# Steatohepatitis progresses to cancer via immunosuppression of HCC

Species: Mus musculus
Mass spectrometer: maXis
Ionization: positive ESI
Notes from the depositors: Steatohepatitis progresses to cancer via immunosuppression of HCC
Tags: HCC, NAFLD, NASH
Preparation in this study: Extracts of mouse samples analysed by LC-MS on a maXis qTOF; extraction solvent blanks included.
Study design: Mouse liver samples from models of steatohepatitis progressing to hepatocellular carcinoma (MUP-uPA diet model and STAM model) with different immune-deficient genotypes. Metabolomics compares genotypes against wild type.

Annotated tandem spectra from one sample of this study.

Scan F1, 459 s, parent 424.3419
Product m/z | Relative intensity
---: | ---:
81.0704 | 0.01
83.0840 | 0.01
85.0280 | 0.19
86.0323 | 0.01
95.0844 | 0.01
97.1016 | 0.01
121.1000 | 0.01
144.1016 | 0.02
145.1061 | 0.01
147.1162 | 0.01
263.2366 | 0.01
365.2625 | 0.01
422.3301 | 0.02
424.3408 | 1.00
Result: Composition C25H46NO4+; not identified further. Class: Fatty Acyls.
Peak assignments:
  m/z 81.0704 C6H9+
  m/z 85.0280 C4H5O2+
  m/z 97.1016 C7H13+
  m/z 144.1016 C7H14NO2+
  m/z 263.2366 C18H31O+
  m/z 424.3408 precursor

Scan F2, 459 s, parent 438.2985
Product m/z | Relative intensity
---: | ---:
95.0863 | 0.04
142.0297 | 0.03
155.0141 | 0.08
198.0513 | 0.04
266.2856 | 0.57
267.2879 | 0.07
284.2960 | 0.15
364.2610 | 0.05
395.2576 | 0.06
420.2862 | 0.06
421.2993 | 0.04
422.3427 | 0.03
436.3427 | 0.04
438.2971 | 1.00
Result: Ion C21H45NO6P+, likely [M+H]+ of C21H44NO6P; structure open. Class: Glycerophospholipids.
Peak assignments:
  m/z 95.0863 C7H11+
  m/z 266.2856 C18H36N+
  m/z 284.2960 C18H38NO+
  m/z 364.2610 C18H39NO4P+ (loss of C3H6O2)
  m/z 395.2576 C19H40O6P+ (loss of C2H5N)
  m/z 420.2862 C21H43NO5P+ (loss of H2O)
  m/z 438.2971 precursor

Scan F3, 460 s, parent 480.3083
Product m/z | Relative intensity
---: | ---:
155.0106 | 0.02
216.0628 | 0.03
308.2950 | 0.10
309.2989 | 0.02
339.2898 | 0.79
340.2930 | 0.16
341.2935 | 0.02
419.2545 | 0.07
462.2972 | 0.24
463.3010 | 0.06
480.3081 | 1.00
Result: Lipid: LPE 18:1 (C23H46NO7P, [M+H]+).
Peak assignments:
  m/z 308.2950 C20H38NO+
  m/z 339.2898 C21H39O3+
  m/z 419.2545 C21H40O6P+ (loss of C2H7NO)
  m/z 462.2972 C23H45NO6P+ (loss of H2O)
  m/z 480.3081 precursor

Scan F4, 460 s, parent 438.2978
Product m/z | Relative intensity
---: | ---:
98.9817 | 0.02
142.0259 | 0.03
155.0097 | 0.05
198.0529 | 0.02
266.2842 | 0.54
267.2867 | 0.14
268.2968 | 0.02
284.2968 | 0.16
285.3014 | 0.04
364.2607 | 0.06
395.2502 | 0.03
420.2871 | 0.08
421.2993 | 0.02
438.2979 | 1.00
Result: Ion C21H45NO6P+, likely [M+H]+ of C21H44NO6P; structure open. Class: Glycerophospholipids.
Peak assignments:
  m/z 142.0259 C2H9NO4P+
  m/z 155.0097 C3H8O5P+
  m/z 198.0529 C5H13NO5P+
  m/z 266.2842 C18H36N+
  m/z 364.2607 C18H39NO4P+ (loss of C3H6O2)
  m/z 420.2871 C21H43NO5P+ (loss of H2O)
  m/z 438.2979 precursor

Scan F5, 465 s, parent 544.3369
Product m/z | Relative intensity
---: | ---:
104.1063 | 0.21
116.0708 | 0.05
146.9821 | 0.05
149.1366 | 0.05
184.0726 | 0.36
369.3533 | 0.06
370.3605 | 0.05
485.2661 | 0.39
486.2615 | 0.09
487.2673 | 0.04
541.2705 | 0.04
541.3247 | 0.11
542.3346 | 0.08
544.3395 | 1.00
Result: Composition C26H52NNaO7P+; not identified further. Class: Glycerophospholipids.
Peak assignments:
  m/z 104.1063 C5H14NO+
  m/z 116.0708 C5H10NO2+
  m/z 146.9821 C2H5NaO4P+
  m/z 485.2661 C23H43NaO7P+ (loss of C3H9N)
  m/z 486.2615 C22H42NNaO7P+ (loss of C4H10)
  m/z 544.3395 precursor

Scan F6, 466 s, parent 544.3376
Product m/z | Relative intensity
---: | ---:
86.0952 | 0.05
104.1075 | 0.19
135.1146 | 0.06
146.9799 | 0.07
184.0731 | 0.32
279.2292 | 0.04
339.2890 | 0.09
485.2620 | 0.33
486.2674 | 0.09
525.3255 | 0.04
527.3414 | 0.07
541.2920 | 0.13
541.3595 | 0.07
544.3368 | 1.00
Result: Composition C26H52NNaO7P+; not identified further. Class: Glycerophospholipids.
Peak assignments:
  m/z 104.1075 C5H14NO+
  m/z 279.2292 C16H32NaO2+
  m/z 485.2620 C23H43NaO7P+ (loss of C3H9N)
  m/z 544.3368 precursor

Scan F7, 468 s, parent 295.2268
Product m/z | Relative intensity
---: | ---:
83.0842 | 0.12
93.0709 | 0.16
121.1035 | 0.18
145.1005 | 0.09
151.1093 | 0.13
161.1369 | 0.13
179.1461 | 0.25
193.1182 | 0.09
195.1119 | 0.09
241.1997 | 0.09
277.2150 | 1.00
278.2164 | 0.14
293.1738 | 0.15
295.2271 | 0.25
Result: Composition C18H31O3+; not identified further.
Peak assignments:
  m/z 93.0709 C7H9+
  m/z 145.1005 C11H13+
  m/z 277.2150 C18H29O2+ (loss of H2O)
  m/z 295.2271 precursor

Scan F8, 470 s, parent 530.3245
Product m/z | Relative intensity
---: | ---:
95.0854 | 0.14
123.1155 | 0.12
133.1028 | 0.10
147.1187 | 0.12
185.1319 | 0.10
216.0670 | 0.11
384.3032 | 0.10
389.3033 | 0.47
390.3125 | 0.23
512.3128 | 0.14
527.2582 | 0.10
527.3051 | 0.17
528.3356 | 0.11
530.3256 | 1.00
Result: [M+H]+ of LPE 22:4, C27H48NO7P (rule-based lipid annotation).
Peak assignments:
  m/z 95.0854 C7H11+
  m/z 185.1319 C14H17+
  m/z 389.3033 C25H41O3+
  m/z 390.3125 C21H45NO3P+
  m/z 512.3128 C27H47NO6P+ (loss of H2O)
  m/z 530.3256 precursor

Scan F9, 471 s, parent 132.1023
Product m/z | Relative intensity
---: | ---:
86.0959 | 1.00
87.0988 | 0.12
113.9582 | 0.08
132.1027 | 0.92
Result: Ion C6H14NO2+, likely [M+H]+ of C6H13NO2; structure open. Class: Carboxylic acids and derivatives.
Peak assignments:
  m/z 86.0959 C5H12N+ (loss of CH2O2)
  m/z 132.1027 precursor
Possible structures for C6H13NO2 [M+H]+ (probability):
  Isoleucine, CCC(C)C(N)C(=O)O (0.30)
  Leucine, CC(C)CC(N)C(=O)O (0.04)
  not listed (0.66)

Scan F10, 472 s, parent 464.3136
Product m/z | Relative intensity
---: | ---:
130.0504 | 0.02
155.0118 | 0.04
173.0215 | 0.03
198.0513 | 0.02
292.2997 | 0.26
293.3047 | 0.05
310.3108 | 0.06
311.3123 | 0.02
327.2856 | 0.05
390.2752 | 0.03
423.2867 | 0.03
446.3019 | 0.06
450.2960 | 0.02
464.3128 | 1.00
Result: Ion C23H47NO6P+, likely [M+H]+ of C23H46NO6P; structure open. Class: Glycerophospholipids.
Peak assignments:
  m/z 130.0504 C5H8NO3+
  m/z 173.0215 C3H10O6P+
  m/z 292.2997 C20H38N+
  m/z 310.3108 C20H40NO+
  m/z 390.2752 C20H41NO4P+ (loss of C3H6O2)
  m/z 423.2867 C21H44O6P+ (loss of C2H3N)
  m/z 446.3019 C23H45NO5P+ (loss of H2O)
  m/z 450.2960 C22H45NO6P+ (loss of CH2)
  m/z 464.3128 precursor
Possible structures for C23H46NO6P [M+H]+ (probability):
  CCCCCC=CCC=CCCCCCCCCNCCOP(=O)(O)OCC(O)CO (in silico) (0.14)
  not listed (0.86)

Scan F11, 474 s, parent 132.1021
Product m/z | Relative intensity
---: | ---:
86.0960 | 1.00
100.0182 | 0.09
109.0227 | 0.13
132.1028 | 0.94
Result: Ion C6H14NO2+, likely [M+H]+ of C6H13NO2; structure open. Class: Carboxylic acids and derivatives.
Peak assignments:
  m/z 86.0960 C5H12N+ (loss of CH2O2)
  m/z 132.1028 precursor
Possible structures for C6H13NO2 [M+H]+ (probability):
  Isoleucine, CCC(C)C(N)C(=O)O (0.30)
  Leucine, CC(C)CC(N)C(=O)O (0.05)
  not listed (0.65)

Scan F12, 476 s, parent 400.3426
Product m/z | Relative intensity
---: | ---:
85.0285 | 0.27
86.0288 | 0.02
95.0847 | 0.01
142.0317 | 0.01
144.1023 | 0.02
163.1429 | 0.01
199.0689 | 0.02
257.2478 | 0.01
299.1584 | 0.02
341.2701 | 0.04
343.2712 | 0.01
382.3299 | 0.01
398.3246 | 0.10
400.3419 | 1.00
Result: Lipid: CAR 16:0 (C23H45NO4, [M+H]+).
Peak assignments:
  m/z 85.0285 C4H5O2+
  m/z 95.0847 C7H11+
  m/z 144.1023 C7H14NO2+
  m/z 341.2701 C20H37O4+ (loss of C3H9N)
  m/z 382.3299 C23H44NO3+ (loss of H2O)
  m/z 400.3419 precursor

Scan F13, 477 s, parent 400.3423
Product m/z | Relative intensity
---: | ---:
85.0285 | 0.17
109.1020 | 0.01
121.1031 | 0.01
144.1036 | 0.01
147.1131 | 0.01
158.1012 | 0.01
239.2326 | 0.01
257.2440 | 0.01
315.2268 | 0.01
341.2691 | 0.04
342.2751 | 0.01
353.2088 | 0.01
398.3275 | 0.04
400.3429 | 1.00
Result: Composition C23H46NO4+; not identified further. Class: Fatty Acyls.
Peak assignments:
  m/z 85.0285 C4H5O2+
  m/z 341.2691 C20H37O4+ (loss of C3H9N)
  m/z 400.3429 precursor

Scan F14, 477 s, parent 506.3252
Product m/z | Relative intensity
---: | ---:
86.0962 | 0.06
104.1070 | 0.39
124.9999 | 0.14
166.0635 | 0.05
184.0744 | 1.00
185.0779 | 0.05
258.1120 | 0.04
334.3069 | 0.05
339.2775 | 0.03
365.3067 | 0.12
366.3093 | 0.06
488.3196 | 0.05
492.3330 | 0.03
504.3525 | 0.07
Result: Composition C25H49NO7P+; not identified further. Class: Glycerophospholipids.
Peak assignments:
  m/z 86.0962 C5H12N+
  m/z 104.1070 C5H14NO+
  m/z 124.9999 C2H6O4P+
  m/z 166.0635 C5H13NO3P+
  m/z 184.0744 C5H15NO4P+
  m/z 365.3067 C23H41O3+

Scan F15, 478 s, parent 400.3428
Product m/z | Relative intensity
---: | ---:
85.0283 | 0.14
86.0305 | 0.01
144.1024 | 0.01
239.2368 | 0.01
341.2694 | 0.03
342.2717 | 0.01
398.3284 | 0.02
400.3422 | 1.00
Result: Lipid: CAR 16:0 (C23H45NO4, [M+H]+).
Peak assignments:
  m/z 85.0283 C4H5O2+
  m/z 144.1024 C7H14NO2+
  m/z 239.2368 C16H31O+
  m/z 341.2694 C20H37O4+ (loss of C3H9N)
  m/z 400.3422 precursor

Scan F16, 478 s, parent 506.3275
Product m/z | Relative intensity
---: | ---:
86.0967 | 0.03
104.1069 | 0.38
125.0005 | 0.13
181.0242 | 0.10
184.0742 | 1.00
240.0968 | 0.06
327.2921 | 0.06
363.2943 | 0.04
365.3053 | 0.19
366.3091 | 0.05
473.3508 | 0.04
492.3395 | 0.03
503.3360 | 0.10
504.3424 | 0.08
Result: Composition C25H49NO7P+; not identified further. Class: Glycerophospholipids.
Peak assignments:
  m/z 104.1069 C5H14NO+
  m/z 125.0005 C2H6O4P+
  m/z 184.0742 C5H15NO4P+
  m/z 365.3053 C23H41O3+

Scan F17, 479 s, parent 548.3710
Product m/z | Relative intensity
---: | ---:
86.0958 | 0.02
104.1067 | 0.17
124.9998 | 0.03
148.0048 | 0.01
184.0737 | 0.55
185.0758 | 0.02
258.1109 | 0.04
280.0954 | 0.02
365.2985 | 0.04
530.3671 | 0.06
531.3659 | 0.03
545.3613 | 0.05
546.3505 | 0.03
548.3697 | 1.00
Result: Level 3: LPC 20:2 | C28H54NO7P | [M+H]+. The chain is known only by its carbons and double bonds.
Peak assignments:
  m/z 104.1067 C5H14NO+
  m/z 124.9998 C2H6O4P+
  m/z 184.0737 C5H15NO4P+
  m/z 258.1109 C8H21NO6P+
  m/z 548.3697 precursor

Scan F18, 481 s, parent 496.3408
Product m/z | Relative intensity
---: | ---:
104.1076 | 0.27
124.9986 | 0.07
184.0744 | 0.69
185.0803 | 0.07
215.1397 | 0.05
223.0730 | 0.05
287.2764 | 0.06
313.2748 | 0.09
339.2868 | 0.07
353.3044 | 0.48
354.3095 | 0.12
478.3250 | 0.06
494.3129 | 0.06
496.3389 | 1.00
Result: LPC 16:0, C24H50NO7P, [M+H]+; lysophosphatidylcholine by its class-specific fragments.
Peak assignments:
  m/z 104.1076 C5H14NO+
  m/z 184.0744 C5H15NO4P+
  m/z 223.0730 C8H16O5P+
  m/z 313.2748 C19H37O3+
  m/z 353.3044 C22H41O3+
  m/z 496.3389 precursor

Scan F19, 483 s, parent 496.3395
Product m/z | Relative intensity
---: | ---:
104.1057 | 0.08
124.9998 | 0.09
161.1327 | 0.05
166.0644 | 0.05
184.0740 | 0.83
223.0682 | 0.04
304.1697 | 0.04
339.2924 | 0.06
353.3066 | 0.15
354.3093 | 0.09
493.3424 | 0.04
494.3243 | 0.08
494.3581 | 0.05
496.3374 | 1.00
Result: LPC 16:0, C24H50NO7P, [M+H]+; lysophosphatidylcholine by its class-specific fragments.
Peak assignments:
  m/z 124.9998 C2H6O4P+
  m/z 161.1327 C12H17+
  m/z 166.0644 C12H8N+
  m/z 184.0740 C5H15NO4P+
  m/z 353.3066 C22H41O3+
  m/z 496.3374 precursor

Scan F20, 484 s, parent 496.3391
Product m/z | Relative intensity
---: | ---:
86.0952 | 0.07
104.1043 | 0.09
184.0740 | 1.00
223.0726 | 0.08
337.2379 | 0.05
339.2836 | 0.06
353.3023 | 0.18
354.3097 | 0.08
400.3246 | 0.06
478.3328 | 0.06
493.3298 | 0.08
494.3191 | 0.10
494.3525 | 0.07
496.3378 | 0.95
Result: Composition C24H51NO7P+; not identified further. Class: Glycerophospholipids.
Peak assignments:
  m/z 184.0740 C5H15NO4P+
  m/z 223.0726 C8H16O5P+
  m/z 496.3378 precursor

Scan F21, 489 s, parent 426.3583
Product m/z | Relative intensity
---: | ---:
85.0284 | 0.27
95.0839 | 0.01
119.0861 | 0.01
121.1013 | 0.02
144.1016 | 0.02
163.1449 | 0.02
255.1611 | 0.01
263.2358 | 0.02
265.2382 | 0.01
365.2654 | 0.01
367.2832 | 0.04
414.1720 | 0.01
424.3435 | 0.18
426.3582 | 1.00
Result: [M+H]+ of CAR 18:1, C25H47NO4 (rule-based lipid annotation).
Peak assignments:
  m/z 85.0284 C4H5O2+
  m/z 119.0861 C9H11+
  m/z 121.1013 C9H13+
  m/z 144.1016 C7H14NO2+
  m/z 263.2358 C18H31O+
  m/z 367.2832 C22H39O4+ (loss of C3H9N)
  m/z 426.3582 precursor

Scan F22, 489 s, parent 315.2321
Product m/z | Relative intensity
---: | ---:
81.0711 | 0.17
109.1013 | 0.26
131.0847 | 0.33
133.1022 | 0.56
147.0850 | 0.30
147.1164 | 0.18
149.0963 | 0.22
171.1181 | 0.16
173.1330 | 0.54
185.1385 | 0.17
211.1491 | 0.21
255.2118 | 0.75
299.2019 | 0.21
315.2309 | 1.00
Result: Composition C21H31O2+; not identified further.
Peak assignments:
  m/z 109.1013 C8H13+
  m/z 131.0847 C10H11+
  m/z 133.1022 C10H13+
  m/z 147.1164 C11H15+
  m/z 149.0963 C10H13O+
  m/z 173.1330 C13H17+
  m/z 211.1491 C16H19+
  m/z 255.2118 C19H27+ (loss of C2H4O2)
  m/z 299.2019 C20H27O2+ (loss of CH4)
  m/z 315.2309 precursor
Possible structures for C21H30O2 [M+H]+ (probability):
  C=CC1(C)C=C2CCC3=C(CCCC3(C)C(=O)OC)C2(C)CC1 (0.10)
  C=CC1(C)CCC2(C)C(=CCC3=C2CCCC3(C)C(=O)OC)C1 (0.05)
  C=CC1C(C)=CCC2(C)C3=C(CCC12)C(C)(C(=O)OC)CCC3 (0.04)
  COC(=O)C1(C)CCCC2(C)C3CCC4C(C)=CC(=CCC12)C43 (0.04)
  not listed (0.77)

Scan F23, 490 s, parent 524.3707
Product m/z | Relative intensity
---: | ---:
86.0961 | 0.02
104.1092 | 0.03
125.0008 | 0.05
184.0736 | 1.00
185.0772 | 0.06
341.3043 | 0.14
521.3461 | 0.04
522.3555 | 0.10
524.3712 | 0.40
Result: Composition C26H55NO7P+; not identified further. Class: Glycerophospholipids.
Peak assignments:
  m/z 125.0008 C2H6O4P+
  m/z 184.0736 C5H15NO4P+
  m/z 341.3043 C21H41O3+
  m/z 524.3712 precursor

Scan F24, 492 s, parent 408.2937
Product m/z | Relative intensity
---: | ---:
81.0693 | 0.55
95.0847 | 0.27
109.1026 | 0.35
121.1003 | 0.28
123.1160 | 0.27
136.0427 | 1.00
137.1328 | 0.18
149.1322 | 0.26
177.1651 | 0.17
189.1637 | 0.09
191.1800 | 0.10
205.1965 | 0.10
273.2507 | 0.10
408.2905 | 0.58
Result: Ion C24H42NO2S+, likely [M+H]+ of C24H41NO2S; structure open. Class: Prenol lipids.
Peak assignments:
  m/z 81.0693 C6H9+
  m/z 95.0847 C7H11+
  m/z 121.1003 C9H13+
  m/z 123.1160 C9H15+
  m/z 136.0427 C4H10NO2S+
  m/z 137.1328 C10H17+
  m/z 149.1322 C11H17+
  m/z 189.1637 C14H21+
  m/z 191.1800 C14H23+
  m/z 408.2905 precursor
Possible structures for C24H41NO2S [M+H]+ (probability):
  COC(=O)C(N)CSCC=C(C)CCC=C(C)CCC=C(C)CCC=C(C)C (0.33)
  COC(=O)C(CS)NCC=C(C)CCC=C(C)CCC=C(C)CCC=C(C)C (0.05)
  COC(=O)C(N)CSC(C=C(C)CCC=C(C)C)CC=C(C)CCC=C(C)C (0.03)
  not listed (0.59)

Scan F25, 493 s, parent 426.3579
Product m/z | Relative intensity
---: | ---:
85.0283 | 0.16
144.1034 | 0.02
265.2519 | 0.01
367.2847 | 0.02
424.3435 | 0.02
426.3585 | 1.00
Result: Level 3: CAR 18:1 | C25H47NO4 | [M+H]+. Double-bond position and branching are not determined.
Peak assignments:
  m/z 85.0283 C4H5O2+
  m/z 265.2519 C18H33O+
  m/z 367.2847 C22H39O4+ (loss of C3H9N)
  m/z 426.3585 precursor

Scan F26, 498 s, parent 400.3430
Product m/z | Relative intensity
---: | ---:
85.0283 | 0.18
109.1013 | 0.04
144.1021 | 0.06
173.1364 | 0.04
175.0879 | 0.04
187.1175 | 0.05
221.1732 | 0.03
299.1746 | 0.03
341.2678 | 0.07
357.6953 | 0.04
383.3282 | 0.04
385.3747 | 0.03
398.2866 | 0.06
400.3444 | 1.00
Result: acylcarnitine; CAR 16:0; C23H45NO4; [M+H]+.
Peak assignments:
  m/z 85.0283 C4H5O2+
  m/z 109.1013 C8H13+
  m/z 144.1021 C7H14NO2+
  m/z 341.2678 C20H37O4+ (loss of C3H9N)
  m/z 400.3444 precursor

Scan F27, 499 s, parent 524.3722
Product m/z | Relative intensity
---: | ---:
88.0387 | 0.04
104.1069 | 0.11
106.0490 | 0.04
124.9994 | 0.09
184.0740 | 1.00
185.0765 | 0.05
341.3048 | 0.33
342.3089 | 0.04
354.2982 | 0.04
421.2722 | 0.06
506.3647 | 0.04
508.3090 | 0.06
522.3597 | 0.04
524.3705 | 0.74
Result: LPC 18:0, C26H54NO7P, [M+H]+; lysophosphatidylcholine by its class-specific fragments.
Peak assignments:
  m/z 104.1069 C5H14NO+
  m/z 124.9994 C2H6O4P+
  m/z 184.0740 C5H15NO4P+
  m/z 341.3048 C21H41O3+
  m/z 421.2722 C21H42O6P+
  m/z 524.3705 precursor

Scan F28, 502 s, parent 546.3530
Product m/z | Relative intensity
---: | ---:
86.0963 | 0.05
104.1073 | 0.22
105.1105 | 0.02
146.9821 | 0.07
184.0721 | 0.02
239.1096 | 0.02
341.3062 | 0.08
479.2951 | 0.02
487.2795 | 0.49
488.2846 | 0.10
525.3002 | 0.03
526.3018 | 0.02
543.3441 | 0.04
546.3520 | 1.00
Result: [M+Na]+ of C26H54NO7P. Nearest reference: LPC 18:0; the fit is partial. The spectrum gives chain length, not branching or attachment site. (lysophosphatidylcholine).
Peak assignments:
  m/z 86.0963 C5H12N+
  m/z 104.1073 C5H14NO+
  m/z 146.9821 C2H5NaO4P+
  m/z 341.3062 C21H41O3+
  m/z 487.2795 C23H45NaO7P+ (loss of C3H9N)
  m/z 546.3520 precursor

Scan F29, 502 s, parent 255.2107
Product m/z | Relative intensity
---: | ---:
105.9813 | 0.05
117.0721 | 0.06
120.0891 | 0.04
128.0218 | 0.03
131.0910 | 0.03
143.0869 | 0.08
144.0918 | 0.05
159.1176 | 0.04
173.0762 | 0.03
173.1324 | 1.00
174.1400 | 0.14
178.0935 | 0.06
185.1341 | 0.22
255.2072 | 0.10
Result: Composition C19H27+; not identified further. May be an in-source fragment.
Peak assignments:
  m/z 173.1324 C13H17+ (loss of C6H10)
  m/z 174.1400 C13H18+•

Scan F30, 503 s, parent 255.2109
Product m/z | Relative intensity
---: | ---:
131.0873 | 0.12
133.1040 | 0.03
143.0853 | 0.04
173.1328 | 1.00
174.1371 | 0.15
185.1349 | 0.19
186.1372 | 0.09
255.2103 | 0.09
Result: Composition C19H27+; not identified further. May be an in-source fragment.
Peak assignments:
  m/z 173.1328 C13H17+ (loss of C6H10)
  m/z 255.2103 precursor
